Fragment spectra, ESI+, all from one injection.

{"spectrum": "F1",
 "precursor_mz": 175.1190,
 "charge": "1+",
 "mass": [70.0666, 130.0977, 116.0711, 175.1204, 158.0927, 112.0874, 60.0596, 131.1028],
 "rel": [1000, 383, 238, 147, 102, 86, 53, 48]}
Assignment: Neutral formula C6H14N4O2 ([M+H]+); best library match Arginine, SMILES C(N)(CCCNC(=N)N)C(=O)O. No standard was run, so an isomer is possible. Belongs to Organic acids and derivatives > Carboxylic acids and derivatives. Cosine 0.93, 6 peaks. RT 0.2 min.
Annotated peaks: m/z 112.0874 C5H10N3+ (loss of CH5NO2); m/z 116.0711 C5H10NO2+ from *CCCC(N)C(=O)O; m/z 130.0977 C5H12N3O+ (loss of CH3NO); m/z 158.0927 C6H12N3O2+ (loss of NH3); m/z 175.1204 precursor

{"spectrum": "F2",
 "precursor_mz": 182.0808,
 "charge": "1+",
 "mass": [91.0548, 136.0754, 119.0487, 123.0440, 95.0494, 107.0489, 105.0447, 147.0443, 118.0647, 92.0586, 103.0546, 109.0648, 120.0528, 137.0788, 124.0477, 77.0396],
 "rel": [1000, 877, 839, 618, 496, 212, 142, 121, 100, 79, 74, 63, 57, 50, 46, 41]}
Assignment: C9H11NO3, seen as [M+H]+. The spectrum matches Tyrosine, NC(Cc1ccc(O)cc1)C(=O)O (MSI level 2). Stereochemistry is not determined. Class: Organic acids and derivatives > Carboxylic acids and derivatives. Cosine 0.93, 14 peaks. RT 0.4 min.
Annotated peaks: m/z 91.0548 C7H7+ benzyl/tropylium; m/z 95.0494 C6H7O+ from *c1ccc(O)cc1; m/z 103.0546 C8H7+ (loss of CH5NO3); m/z 107.0489 C7H7O+ hydroxybenzyl; m/z 109.0648 C7H9O+ from *Cc1ccc(O)cc1; m/z 118.0647 C8H8N+ (loss of CH2O2 + H2O); m/z 119.0487 C8H7O+ (loss of CH5NO2); m/z 123.0440 C7H7O2+ (loss of C2H5NO); m/z 136.0754 C8H10NO+ tyrosine immonium; m/z 147.0443 C9H7O2+ (loss of H2O + NH3)

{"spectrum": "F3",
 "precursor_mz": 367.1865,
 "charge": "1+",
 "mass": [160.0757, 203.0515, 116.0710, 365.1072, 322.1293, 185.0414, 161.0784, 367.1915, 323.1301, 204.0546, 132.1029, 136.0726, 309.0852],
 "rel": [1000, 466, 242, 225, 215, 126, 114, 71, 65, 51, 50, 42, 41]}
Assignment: Likely formula C18H26N2O6 ([M+H]+, ion C18H27N2O6+). Confidence 0.92. RT 0.4 min.
Annotated peaks: m/z 116.0710 C5H10NO2+; m/z 160.0757 C10H10NO+; m/z 322.1293 C16H20NO6+ (loss of C2H7N)
Ranked candidates for C18H26N2O6 [M+H]+: CN(C)CCc1c[nH]c2ccc(OC3OC(CO)C(O)C(O)C3O)cc12, p=0.50; CN(C)CCc1c[nH]c2cc(OC3OC(CO)C(O)C(O)C3O)ccc12, p=0.18; CN(C)CCc1c[nH]c2cccc(OC3(CO)OC(CO)C(O)C3O)c12, p=0.04; not listed, p=0.28

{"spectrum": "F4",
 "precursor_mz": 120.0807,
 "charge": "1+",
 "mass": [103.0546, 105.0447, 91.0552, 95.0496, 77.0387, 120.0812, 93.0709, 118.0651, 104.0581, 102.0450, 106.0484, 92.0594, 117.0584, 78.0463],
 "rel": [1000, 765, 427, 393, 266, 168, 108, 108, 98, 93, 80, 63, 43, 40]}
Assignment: The ion is C8H10N+. May be an in-source fragment. Confidence 0.97. RT 0.5 min.
Annotated peaks: m/z 77.0387 C6H5+ (loss of C2H5N); m/z 91.0552 C7H7+ (loss of CH3N); m/z 103.0546 C8H7+ (loss of NH3); m/z 120.0812 precursor

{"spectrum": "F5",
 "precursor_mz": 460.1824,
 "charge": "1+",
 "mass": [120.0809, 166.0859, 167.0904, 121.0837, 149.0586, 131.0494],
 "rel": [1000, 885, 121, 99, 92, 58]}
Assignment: Likely formula C20H29NO11 ([M+H]+, ion C20H30NO11+). Class: Carboxylic acids and derivatives. Confidence 0.98. RT 0.6 min.
Annotated peaks: m/z 120.0809 C8H10N+; m/z 131.0494 C9H7O+; m/z 149.0586 C9H9O2+; m/z 166.0859 C9H12NO2+

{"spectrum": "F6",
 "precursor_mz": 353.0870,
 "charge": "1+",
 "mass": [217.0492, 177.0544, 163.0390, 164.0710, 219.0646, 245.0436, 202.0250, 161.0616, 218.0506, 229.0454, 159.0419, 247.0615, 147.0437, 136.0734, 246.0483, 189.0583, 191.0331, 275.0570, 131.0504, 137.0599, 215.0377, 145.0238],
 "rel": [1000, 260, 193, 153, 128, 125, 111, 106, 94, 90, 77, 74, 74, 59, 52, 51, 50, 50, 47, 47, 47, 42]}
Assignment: Likely formula C16H16O9 ([M+H]+, ion C16H17O9+). Confidence 0.93. RT 0.8 min.
Annotated peaks: m/z 137.0599 C8H9O2+; m/z 147.0437 C9H7O2+; m/z 163.0390 C9H7O3+; m/z 177.0544 C10H9O3+; m/z 191.0331 C10H7O4+; m/z 202.0250 C11H6O4+•; m/z 217.0492 C12H9O4+; m/z 219.0646 C12H11O4+; m/z 245.0436 C13H9O5+

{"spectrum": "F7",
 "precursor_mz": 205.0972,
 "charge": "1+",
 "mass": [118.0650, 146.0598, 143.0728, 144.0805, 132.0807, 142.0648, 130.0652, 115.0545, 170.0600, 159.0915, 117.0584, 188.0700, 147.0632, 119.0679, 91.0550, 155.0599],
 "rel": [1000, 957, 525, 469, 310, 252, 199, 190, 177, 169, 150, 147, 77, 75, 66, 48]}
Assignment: [M+H]+ of Tryptophan (C11H12N2O2); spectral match. NC(Cc1c[nH]c2ccccc12)C(=O)O. Belongs to Organoheterocyclic compounds / Indoles and derivatives. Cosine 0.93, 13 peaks. RT 0.9 min.
Annotated peaks: m/z 91.0550 C7H7+; m/z 115.0545 C9H7+ (loss of C2H6N2O2); m/z 118.0650 C8H8N+ from *c1c[nH]c2ccccc12; m/z 130.0652 C9H8N+ indolylmethyl (quinolinium); m/z 132.0807 C9H10N+ from *Cc1c[nH]c2ccccc12; m/z 142.0648 C10H8N+ (loss of CH5NO2); m/z 143.0728 C10H9N+•; m/z 144.0805 C10H10N+ (loss of CH3NO2); m/z 146.0598 C9H8NO+ (loss of C2H5NO); m/z 159.0915 C10H11N2+ tryptophan immonium; m/z 170.0600 C11H8NO+ (loss of H2O + NH3); m/z 188.0700 C11H10NO2+ (loss of NH3)

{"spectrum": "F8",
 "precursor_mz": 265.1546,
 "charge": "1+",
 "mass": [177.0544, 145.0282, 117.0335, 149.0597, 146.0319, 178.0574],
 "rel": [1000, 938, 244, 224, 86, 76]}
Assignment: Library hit: Feruloylputrescine; C14H20N2O3; [M+H]+; C(CN)CCNC(=O)C=Cc1ccc(O)c(OC)c1. Stereochemistry is not determined. Belongs to Cinnamic acids and derivatives. RT 1.0 min.
Annotated peaks: m/z 117.0335 C8H5O+; m/z 145.0282 C9H5O2+; m/z 149.0597 C9H9O2+ from *C=Cc1ccc(O)c(OC)c1; m/z 177.0544 C10H9O3+ feruloyl acylium

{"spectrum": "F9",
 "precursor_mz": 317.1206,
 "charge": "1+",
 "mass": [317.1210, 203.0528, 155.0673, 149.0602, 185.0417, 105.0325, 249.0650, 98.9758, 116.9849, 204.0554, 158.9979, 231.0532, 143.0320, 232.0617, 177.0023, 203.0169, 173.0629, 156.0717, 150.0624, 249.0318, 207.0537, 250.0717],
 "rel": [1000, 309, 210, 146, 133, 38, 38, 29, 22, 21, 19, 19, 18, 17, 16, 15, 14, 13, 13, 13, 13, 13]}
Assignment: Likely formula C12H22O8 ([M+Na]+, ion C12H22NaO8+). Confidence 0.97. RT 1.3 min.
Annotated peaks: m/z 105.0325 C7H5O+; m/z 143.0320 C4H8NaO4+; m/z 149.0602 C9H9O2+; m/z 155.0673 C6H12NaO3+; m/z 177.0023 C5H5O7+; m/z 185.0417 C6H10NaO5+; m/z 203.0169 C5H8NaO7+; m/z 203.0528 C6H12NaO6+; m/z 317.1210 precursor

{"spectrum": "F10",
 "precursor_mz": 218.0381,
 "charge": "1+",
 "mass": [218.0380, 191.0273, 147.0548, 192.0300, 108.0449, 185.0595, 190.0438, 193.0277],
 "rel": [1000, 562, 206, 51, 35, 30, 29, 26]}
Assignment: Neutral formula C10H7N3OS ([M+H]+); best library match 5-Hydroxythiabendazole, SMILES Oc1ccc2nc(-c3cscn3)[nH]c2c1. (Organoheterocyclic compounds > Benzimidazoles). RT 1.5 min.
Annotated peaks: m/z 108.0449 C6H6NO+; m/z 147.0548 C8H7N2O+ (loss of C2HNS); m/z 190.0438 C9H8N3S+ (loss of CO); m/z 191.0273 C9H7N2OS+ (loss of HCN); m/z 218.0380 precursor

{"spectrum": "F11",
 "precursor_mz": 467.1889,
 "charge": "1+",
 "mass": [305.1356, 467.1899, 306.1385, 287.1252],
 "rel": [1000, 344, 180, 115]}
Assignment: Likely formula C21H32O10 ([M+Na]+, ion C21H32NaO10+). Confidence 0.98. RT 1.6 min.
Annotated peaks: m/z 287.1252 C15H20NaO4+; m/z 305.1356 C15H22NaO5+; m/z 467.1899 precursor

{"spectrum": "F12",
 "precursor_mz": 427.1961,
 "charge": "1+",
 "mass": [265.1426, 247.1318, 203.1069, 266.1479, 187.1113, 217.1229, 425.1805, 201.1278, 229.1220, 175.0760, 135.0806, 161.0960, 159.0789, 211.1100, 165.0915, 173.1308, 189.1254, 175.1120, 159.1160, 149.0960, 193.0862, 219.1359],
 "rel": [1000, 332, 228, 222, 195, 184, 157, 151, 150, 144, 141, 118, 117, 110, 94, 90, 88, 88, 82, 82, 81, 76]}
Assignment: Likely formula C21H30O9 ([M+H]+, ion C21H31O9+). Confidence 0.92. RT 1.7 min.
Annotated peaks: m/z 135.0806 C9H11O+; m/z 149.0960 C10H13O+; m/z 159.1160 C12H15+; m/z 161.0960 C11H13O+; m/z 165.0915 C10H13O2+; m/z 175.0760 C11H11O2+; m/z 175.1120 C12H15O+; m/z 187.1113 C13H15O+; m/z 193.0862 C11H13O3+; m/z 201.1278 C14H17O+; m/z 203.1069 C13H15O2+; m/z 217.1229 C14H17O2+; m/z 229.1220 C15H17O2+; m/z 247.1318 C15H19O3+; m/z 265.1426 C15H21O4+

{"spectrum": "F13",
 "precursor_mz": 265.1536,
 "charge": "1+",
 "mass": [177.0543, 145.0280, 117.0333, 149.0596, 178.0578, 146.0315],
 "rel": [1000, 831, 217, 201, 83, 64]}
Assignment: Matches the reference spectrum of Feruloylputrescine. Formula C14H20N2O3, ion [M+H]+, structure COc1cc(C=CC(=O)NCCCCN)ccc1O. (Phenylpropanoids and polyketides / Cinnamic acids and derivatives). RT 1.9 min.
Annotated peaks: m/z 117.0333 C8H5O+; m/z 145.0280 C9H5O2+; m/z 149.0596 C9H9O2+ from *C=Cc1ccc(O)c(OC)c1; m/z 177.0543 C10H9O3+ feruloyl acylium

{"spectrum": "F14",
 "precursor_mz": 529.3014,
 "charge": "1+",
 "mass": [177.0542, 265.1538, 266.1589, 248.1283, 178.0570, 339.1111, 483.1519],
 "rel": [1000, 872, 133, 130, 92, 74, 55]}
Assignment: The ion is C28H41N4O6+. Class: Cinnamic acids and derivatives. Confidence 0.99. RT 2.0 min.
Annotated peaks: m/z 177.0542 C10H9O3+; m/z 248.1283 C14H18NO3+; m/z 265.1538 C14H21N2O3+

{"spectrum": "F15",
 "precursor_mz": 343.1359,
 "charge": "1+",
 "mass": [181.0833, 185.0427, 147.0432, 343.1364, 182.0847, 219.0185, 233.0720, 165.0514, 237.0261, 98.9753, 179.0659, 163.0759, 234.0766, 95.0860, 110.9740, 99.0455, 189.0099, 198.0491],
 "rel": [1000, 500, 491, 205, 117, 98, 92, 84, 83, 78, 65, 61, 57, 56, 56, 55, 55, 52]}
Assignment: Likely formula C14H24O8 ([M+Na]+, ion C14H24NaO8+). Confidence 0.92. RT 2.0 min.
Annotated peaks: m/z 95.0860 C7H11+; m/z 147.0432 C9H7O2+; m/z 163.0759 C10H11O2+; m/z 165.0514 C7H10NaO3+; m/z 181.0833 C8H14NaO3+; m/z 185.0427 C6H10NaO5+; m/z 343.1364 precursor

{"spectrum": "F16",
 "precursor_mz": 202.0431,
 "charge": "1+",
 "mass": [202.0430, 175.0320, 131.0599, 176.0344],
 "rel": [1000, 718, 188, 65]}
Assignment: Neutral formula C10H7N3S ([M+H]+); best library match Thiabendazole, SMILES c1ccc2[nH]c(-c3cscn3)nc2c1. (Benzimidazoles). RT 2.1 min.
Annotated peaks: m/z 131.0599 C8H7N2+ (loss of C2HNS); m/z 175.0320 C9H7N2S+ (loss of HCN); m/z 202.0430 precursor

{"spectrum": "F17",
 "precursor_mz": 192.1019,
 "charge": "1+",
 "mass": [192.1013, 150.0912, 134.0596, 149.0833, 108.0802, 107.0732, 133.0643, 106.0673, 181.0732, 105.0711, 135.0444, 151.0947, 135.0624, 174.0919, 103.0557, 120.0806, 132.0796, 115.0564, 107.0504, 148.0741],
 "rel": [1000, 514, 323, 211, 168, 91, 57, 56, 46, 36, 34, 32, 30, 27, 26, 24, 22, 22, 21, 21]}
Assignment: The ion is C11H14NO2+. Class: Pyridines and derivatives. Confidence 1.00. RT 2.8 min.
Annotated peaks: m/z 107.0732 C7H9N+•; m/z 108.0802 C7H10N+ (loss of C4H4O2); m/z 120.0806 C8H10N+ (loss of C3H4O2); m/z 133.0643 C9H9O+ (loss of C2H5NO); m/z 134.0596 C8H8NO+ (loss of C3H6O); m/z 135.0444 C8H7O2+ (loss of C3H7N); m/z 149.0833 C9H11NO+•; m/z 150.0912 C9H12NO+ (loss of C2H2O); m/z 174.0919 C11H12NO+ (loss of H2O); m/z 192.1013 precursor

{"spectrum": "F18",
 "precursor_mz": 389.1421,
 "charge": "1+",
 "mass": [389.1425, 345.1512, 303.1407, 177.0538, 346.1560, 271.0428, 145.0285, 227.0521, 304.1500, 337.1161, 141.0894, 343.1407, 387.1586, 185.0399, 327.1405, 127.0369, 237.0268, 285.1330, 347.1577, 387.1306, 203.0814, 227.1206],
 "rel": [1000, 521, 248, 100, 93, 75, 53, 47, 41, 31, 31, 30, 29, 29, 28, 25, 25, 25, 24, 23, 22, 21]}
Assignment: Likely formula C15H26O10 ([M+Na]+, ion C15H26NaO10+). Class: Fatty Acyls. Confidence 0.92. RT 2.8 min.
Annotated peaks: m/z 127.0369 C4H8NaO3+; m/z 141.0894 C6H14NaO2+; m/z 145.0285 C9H5O2+; m/z 177.0538 C10H9O3+; m/z 227.0521 C8H12NaO6+; m/z 271.0428 C9H12NaO8+; m/z 285.1330 C14H21O6+; m/z 303.1407 C12H24NaO7+ (loss of C3H2O3); m/z 327.1405 C14H24NaO7+ (loss of CH2O3); m/z 345.1512 C14H26NaO8+ (loss of CO2); m/z 389.1425 precursor

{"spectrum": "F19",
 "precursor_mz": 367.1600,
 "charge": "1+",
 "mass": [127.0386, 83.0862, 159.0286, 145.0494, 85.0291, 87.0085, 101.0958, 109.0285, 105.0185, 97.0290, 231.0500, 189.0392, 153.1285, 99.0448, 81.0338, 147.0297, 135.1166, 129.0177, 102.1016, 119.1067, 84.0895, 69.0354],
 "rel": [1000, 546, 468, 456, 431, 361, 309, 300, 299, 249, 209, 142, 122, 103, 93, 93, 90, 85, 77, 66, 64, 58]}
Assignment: Likely formula C15H26O10 ([M+H]+, ion C15H27O10+). Class: Fatty Acyls. Confidence 0.99. RT 2.8 min.
Annotated peaks: m/z 81.0338 C5H5O+; m/z 83.0862 C6H11+; m/z 85.0291 C4H5O2+; m/z 87.0085 C3H3O3+; m/z 97.0290 C5H5O2+; m/z 99.0448 C5H7O2+; m/z 101.0958 C6H13O+; m/z 105.0185 C3H5O4+; m/z 109.0285 C6H5O2+; m/z 119.1067 C6H15O2+; m/z 127.0386 C6H7O3+; m/z 129.0177 C5H5O4+; m/z 135.1166 C10H15+; m/z 145.0494 C6H9O4+; m/z 147.0297 C5H7O5+; m/z 159.0286 C6H7O5+; m/z 189.0392 C7H9O6+

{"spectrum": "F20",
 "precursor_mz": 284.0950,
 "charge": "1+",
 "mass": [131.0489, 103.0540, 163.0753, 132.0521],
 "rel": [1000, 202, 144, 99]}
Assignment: The ion is C13H18NO4S+. Class: Carboxylic acids and derivatives. Confidence 1.00. RT 2.9 min.
Annotated peaks: m/z 103.0540 C8H7+; m/z 131.0489 C9H7O+; m/z 163.0753 C10H11O2+

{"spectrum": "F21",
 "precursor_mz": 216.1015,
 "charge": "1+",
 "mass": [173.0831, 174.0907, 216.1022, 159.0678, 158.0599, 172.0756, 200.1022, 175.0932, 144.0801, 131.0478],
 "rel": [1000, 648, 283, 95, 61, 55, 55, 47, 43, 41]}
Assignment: Likely formula C13H13NO2 ([M+H]+, ion C13H14NO2+). Confidence 0.97. RT 3.0 min.
Annotated peaks: m/z 144.0801 C10H10N+ (loss of C3H4O2); m/z 158.0599 C10H8NO+ (loss of C3H6O); m/z 172.0756 C11H10NO+ (loss of C2H4O); m/z 173.0831 C11H11NO+•; m/z 174.0907 C11H12NO+ (loss of C2H2O); m/z 216.1022 precursor
Ranked candidates for C13H13NO2 [M+H]+: CC(=O)Cc1cc(=O)c2ccccc2n1C (in silico), p=0.18; not listed, p=0.82

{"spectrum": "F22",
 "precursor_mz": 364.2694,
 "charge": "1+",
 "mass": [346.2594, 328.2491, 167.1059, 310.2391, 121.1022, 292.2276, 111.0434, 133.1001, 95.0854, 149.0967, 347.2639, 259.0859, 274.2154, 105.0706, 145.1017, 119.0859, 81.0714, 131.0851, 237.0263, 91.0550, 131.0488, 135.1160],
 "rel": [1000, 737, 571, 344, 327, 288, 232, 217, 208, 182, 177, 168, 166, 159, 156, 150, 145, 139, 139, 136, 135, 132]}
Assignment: Likely formula C18H37NO6 ([M+H]+, ion C18H38NO6+). Confidence 0.95. RT 3.1 min.
Annotated peaks: m/z 91.0550 C7H7+; m/z 95.0854 C7H11+; m/z 105.0706 C8H9+; m/z 111.0434 C6H7O2+; m/z 119.0859 C9H11+; m/z 131.0488 C9H7O+; m/z 131.0851 C10H11+; m/z 135.1160 C10H15+; m/z 145.1017 C11H13+; m/z 149.0967 C10H13O+; m/z 167.1059 C10H15O2+; m/z 274.2154 C18H28NO+ (loss of H10O5); m/z 292.2276 C18H30NO2+ (loss of H8O4); m/z 328.2491 C18H34NO4+ (loss of 2 H2O); m/z 346.2594 C18H36NO5+ (loss of H2O)
Ranked candidates for C18H37NO6 [M+H]+: OCCCC(O)CCCCCCCCC(O)C1NC(CO)C(O)C1O, p=0.22; OCCCC(O)C(O)CCCCCCCCC1NC(CO)C(O)C1O, p=0.03; OCCCCC(O)CCC(O)CCCCCC1NC(CO)C(O)C1O (in silico), p=0.03; OCCCCC(O)CCCCCCCC(O)C1NC(CO)C(O)C1O (in silico), p=0.03; not listed, p=0.69

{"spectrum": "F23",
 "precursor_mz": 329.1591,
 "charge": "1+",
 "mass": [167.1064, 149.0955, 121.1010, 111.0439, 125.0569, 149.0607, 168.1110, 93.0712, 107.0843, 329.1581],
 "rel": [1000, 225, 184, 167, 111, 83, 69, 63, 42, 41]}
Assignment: The ion is C16H25O7+. Confidence 0.97. RT 3.1 min.
Annotated peaks: m/z 111.0439 C6H7O2+; m/z 121.1010 C9H13+; m/z 149.0955 C10H13O+; m/z 167.1064 C10H15O2+; m/z 329.1581 precursor

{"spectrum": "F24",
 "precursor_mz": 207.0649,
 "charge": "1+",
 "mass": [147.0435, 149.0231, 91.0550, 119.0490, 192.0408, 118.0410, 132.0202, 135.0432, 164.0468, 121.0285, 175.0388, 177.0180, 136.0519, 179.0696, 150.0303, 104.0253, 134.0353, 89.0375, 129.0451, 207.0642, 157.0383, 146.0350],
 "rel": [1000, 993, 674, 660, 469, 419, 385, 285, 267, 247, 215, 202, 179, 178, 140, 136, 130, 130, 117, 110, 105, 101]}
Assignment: The ion is C11H11O4+. Class: Cinnamic acids and derivatives. May be an in-source fragment. Confidence 1.00. RT 3.1 min.
Annotated peaks: m/z 91.0550 C7H7+; m/z 104.0253 C7H4O+•; m/z 118.0410 C8H6O+•; m/z 119.0490 C8H7O+ (loss of C3H4O3); m/z 121.0285 C7H5O2+ (loss of C4H6O2); m/z 134.0353 C8H6O2+•; m/z 135.0432 C8H7O2+ (loss of C3H4O2); m/z 136.0519 C8H8O2+•; m/z 147.0435 C9H7O2+ (loss of C2H4O2); m/z 149.0231 C8H5O3+ (loss of C3H6O); m/z 150.0303 C8H6O3+•; m/z 164.0468 C9H8O3+•; m/z 175.0388 C10H7O3+ (loss of CH4O); m/z 177.0180 C9H5O4+ (loss of C2H6); m/z 179.0696 C10H11O3+ (loss of CO); m/z 192.0408 C10H8O4+•; m/z 207.0642 precursor

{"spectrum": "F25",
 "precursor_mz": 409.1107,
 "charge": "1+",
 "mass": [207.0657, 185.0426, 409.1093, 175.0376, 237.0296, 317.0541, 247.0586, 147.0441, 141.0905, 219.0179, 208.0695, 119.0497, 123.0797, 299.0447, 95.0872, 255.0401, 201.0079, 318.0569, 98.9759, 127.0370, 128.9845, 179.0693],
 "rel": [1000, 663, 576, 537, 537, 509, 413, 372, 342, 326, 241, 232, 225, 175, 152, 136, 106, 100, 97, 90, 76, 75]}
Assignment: Likely formula C17H22O10 ([M+Na]+, ion C17H22NaO10+). Class: Cinnamic acids and derivatives. Confidence 0.96. RT 3.1 min.
Annotated peaks: m/z 119.0497 C8H7O+; m/z 123.0797 C8H11O+; m/z 127.0370 C4H8NaO3+; m/z 141.0905 C8H13O2+; m/z 147.0441 C9H7O2+; m/z 179.0693 C10H11O3+; m/z 185.0426 C6H10NaO5+; m/z 207.0657 C11H11O4+; m/z 247.0586 C11H12NaO5+; m/z 409.1093 precursor
Ranked candidates for C17H22O10 [M+Na]+: Sinapoylhexoside, COc1cc(C=CC(=O)OC2OC(CO)C(O)C(O)C2O)cc(OC)c1O, p=0.30; COc1cc(C=CC(=O)OC(C=O)C(O)C(O)C(O)CO)cc(OC)c1O, p=0.03; not listed, p=0.67

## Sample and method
Source given for the study: food metagenome
Mass spectrometer: maXis
Preparation in this study: Standard ethanol extraction; C18 reversed-phase UHPLC; Bruker maXis Impact Q-TOF, positive polarity LC-MS/MS.
Extract: ethanol
Method: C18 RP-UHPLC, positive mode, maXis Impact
Material: orange
Data set: GFOP - Food - Plate12 fruit vegetable
Keywords: Global FoodOmics, food, fruit, vegetable, GFOP, metabolome
